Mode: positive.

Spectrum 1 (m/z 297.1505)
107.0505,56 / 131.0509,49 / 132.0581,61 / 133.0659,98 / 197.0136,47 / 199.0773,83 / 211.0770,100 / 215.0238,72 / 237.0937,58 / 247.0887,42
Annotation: Composition C19H21O3+; not identified further. (p = 0.97). RT = 225 s.
Assigned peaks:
m/z 107.0505 C7H7O+
m/z 131.0509 C9H7O+
m/z 133.0659 C9H9O+
m/z 199.0773 C13H11O2+ (loss of C6H10O)
m/z 211.0770 C14H11O2+ (loss of C5H10O)
m/z 237.0937 C16H13O2+ (loss of C3H8O)

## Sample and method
Sample origin: Homo sapiens
Acquired on: maXis
Study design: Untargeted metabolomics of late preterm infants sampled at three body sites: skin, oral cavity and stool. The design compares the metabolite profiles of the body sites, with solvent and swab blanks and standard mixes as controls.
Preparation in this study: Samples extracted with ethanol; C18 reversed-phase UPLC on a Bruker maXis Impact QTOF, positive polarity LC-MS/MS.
Method: C18 RP-UPLC maXis Impact positive mode
Material: feces
Clinical group: healthy late preterm infant
Keywords: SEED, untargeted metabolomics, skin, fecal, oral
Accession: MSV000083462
